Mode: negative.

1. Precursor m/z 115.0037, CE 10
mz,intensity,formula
59.014,100,C2H3O2-
71.014,52,C3H3O2-
87.009,44,C3H3O3-
115.004,76,C4H3O4- (precursor)
-> C4H3O4-; most likely C4H4O4 as [M-H]-. No structure assigned. Estimated probability 0.98. It comes off at 1.5 min.
Structure candidates for C4H4O4 [M-H]-, most likely first: 2-formyloxyprop-2-enoic acid, C=C(OC=O)C(=O)O: 4% | 3,3-dihydroxyfuran-2-one, O=C1OC=CC1(O)O: 4% | Formylpyruvate, O=CCC(=O)C(=O)O: 4% | something else: 88%

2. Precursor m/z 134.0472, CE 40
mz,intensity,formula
65.014,6,C3HN2-
66.010,100,
92.026,61,C4H2N3-
93.021,51,
99.926,12,
108.032,49,
108.040,8,
127.876,5,
-> The ion is C5H4N5-. Estimated probability 1.00. It comes off at 1.5 min.

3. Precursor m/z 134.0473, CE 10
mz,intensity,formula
63.930,1,
66.010,3,
92.026,10,C4H2N3-
101.936,1,
107.024,3,
134.047,100,C5H4N5- (precursor)
-> The ion is C5H4N5-. Estimated probability 1.00. It comes off at 1.4 min.

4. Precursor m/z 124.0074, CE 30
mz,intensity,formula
66.987,6,H3O2S-
79.958,26,
124.007,100,C2H6NO3S- (precursor)
-> C2H6NO3S-; most likely C2H7NO3S as [M-H]-. No structure assigned. Estimated probability 0.95. It comes off at 1.0 min.
Structure candidates for C2H7NO3S [M-H]-, most likely first: Taurine, NCCS(=O)(=O)O: 22% | something else: 78%

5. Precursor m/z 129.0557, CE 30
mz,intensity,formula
57.035,87,C3H5O-
67.019,34,C4H3O-
85.030,24,C4H5O2-
129.055,100,C6H9O3- (precursor)
-> The ion is C6H9O3-. Estimated probability 1.00. It comes off at 1.3 min.

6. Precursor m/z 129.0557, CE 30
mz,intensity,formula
57.035,60,C3H5O-
67.019,35,C4H3O-
85.030,39,C4H5O2-
129.057,100,C6H9O3- (precursor)
-> The ion is C6H9O3-. Estimated probability 1.00. It comes off at 1.2 min.

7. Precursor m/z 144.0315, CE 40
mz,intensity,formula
61.988,5,
90.010,5,C4N3-
117.021,11,
144.032,100,C6H2N5- (precursor)
-> The ion is C6H2N5-. Estimated probability 1.00. It comes off at 1.3 min.

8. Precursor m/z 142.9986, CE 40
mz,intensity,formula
53.003,13,C3HO-
59.014,7,C2H3O2-
71.014,23,C3H3O2-
80.107,3,
80.998,4,C4HO2-
87.009,4,C3H3O3-
96.993,6,C4HO3-
99.082,3,
112.988,14,C4HO4-
124.988,26,
140.983,6,
142.999,100,C5H3O5- (precursor)
-> The ion is C5H3O5-. Estimated probability 1.00. It comes off at 1.5 min.

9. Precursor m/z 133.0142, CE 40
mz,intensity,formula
71.014,61,C3H3O2-
115.004,99,C4H3O4-
133.016,100,C4H5O5- (precursor)
-> The ion is C4H5O5-. Estimated probability 1.00. It comes off at 1.0 min.

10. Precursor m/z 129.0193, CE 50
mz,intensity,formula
55.019,58,C3H3O-
57.034,100,C3H5O-
67.019,89,C4H3O-
-> The ion is C5H5O4-. Estimated probability 1.00. It comes off at 1.3 min.

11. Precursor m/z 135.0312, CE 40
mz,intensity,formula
65.015,4,C3HN2-
66.010,7,
92.026,69,C4H2N3-
93.021,3,
108.032,3,
133.016,2,
135.031,100,C5H3N4O- (precursor)
-> The ion is C5H3N4O-. Estimated probability 1.00. It comes off at 1.4 min.

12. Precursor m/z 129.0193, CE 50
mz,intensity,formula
55.019,21,C3H3O-
57.035,84,C3H5O-
67.019,100,C4H3O-
72.105,11,
85.030,20,C4H5O2-
85.066,11,
129.020,22,C5H5O4- (precursor)
-> The ion is C5H5O4-. Estimated probability 1.00. It comes off at 1.5 min.

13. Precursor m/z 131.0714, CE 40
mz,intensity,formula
59.014,100,C2H3O2-
61.988,14,
131.072,51,C6H11O3- (precursor)
-> The ion is C6H11O3-. Estimated probability 1.00. It comes off at 1.5 min.

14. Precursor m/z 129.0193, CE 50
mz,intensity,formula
57.035,60,C3H5O-
67.019,100,C4H3O-
100.988,46,C3HO4-
-> The ion is C5H5O4-. Estimated probability 1.00. It comes off at 1.1 min.

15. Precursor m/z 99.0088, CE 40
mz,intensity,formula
59.014,4,
71.014,100,C3H3O2-
84.991,4,
99.009,29,C4H3O3- (precursor)
-> The ion is C4H3O3-. Estimated probability 0.99. It comes off at 1.5 min.

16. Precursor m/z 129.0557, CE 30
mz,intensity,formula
57.035,100,C3H5O-
67.019,55,C4H3O-
84.944,9,
85.030,31,C4H5O2-
129.056,34,C6H9O3- (precursor)
-> The ion is C6H9O3-. Estimated probability 1.00. It comes off at 1.0 min.

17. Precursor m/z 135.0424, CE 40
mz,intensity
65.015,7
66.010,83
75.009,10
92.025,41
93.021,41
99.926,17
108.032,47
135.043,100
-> C4H3N6-; most likely C4H4N6 as [M-H]-. No structure assigned. Estimated probability 0.99. It comes off at 1.6 min.

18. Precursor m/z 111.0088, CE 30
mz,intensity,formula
55.019,51,C3H3O-
59.026,11,
83.014,100,C4H3O2-
98.898,9,
111.009,61,C5H3O3- (precursor)
-> C5H3O3-; most likely C5H4O3 as [M-H]-. No structure assigned. Estimated probability 0.96. It comes off at 1.5 min.
Structure candidates for C5H4O3 [M-H]-, most likely first: 3-hydroxy-2H-pyran-2-one, O=c1occcc1O: 35% | 3-Hydroxy-4H-pyran-4-one, O=c1ccocc1O: 10% | 5-hydroxyfuran-2-carbaldehyde, O=Cc1ccc(O)o1: 3% | something else: 52%

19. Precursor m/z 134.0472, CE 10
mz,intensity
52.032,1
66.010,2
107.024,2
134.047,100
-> The ion is C5H4N5-. Estimated probability 0.99. It comes off at 1.4 min.

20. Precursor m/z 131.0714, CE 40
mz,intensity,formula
85.066,42,C5H9O-
100.101,12,
124.993,11,
131.072,100,C6H11O3- (precursor)
-> The ion is C6H11O3-. Estimated probability 1.00. It comes off at 1.2 min.

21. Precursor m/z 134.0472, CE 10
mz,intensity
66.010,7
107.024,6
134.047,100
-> The ion is C5H4N5-. Estimated probability 1.00. It comes off at 1.6 min.

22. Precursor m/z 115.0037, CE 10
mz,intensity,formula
59.014,53,C2H3O2-
71.050,50,
87.009,100,C3H3O3-
115.005,94,C4H3O4- (precursor)
-> C4H3O4-; most likely C4H4O4 as [M-H]-. No structure assigned. Estimated probability 0.95. It comes off at 1.6 min.
Structure candidates for C4H4O4 [M-H]-, most likely first: Glycolide, O=C1COC(=O)CO1: 22% | 2,3,4-trihydroxycyclobut-2-en-1-one, O=C1C(O)=C(O)C1O: 9% | something else: 69%

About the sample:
Instrument: Thermo Orbitrap Exploris 120
Preparation in this study: Colon (25 mg) homogenised in cold 80% methanol, dried, reconstituted; HILIC ( Premier ZHILIC) on Orbitrap Exploris 120, negative ESI, m/z 70-1050, pooled QC runs.
Run details: run type: pooled QC; chromatography: HILIC; Premier ZHILIC column (2.1 × 100 mm, 1.7 μm); material: Colon
Data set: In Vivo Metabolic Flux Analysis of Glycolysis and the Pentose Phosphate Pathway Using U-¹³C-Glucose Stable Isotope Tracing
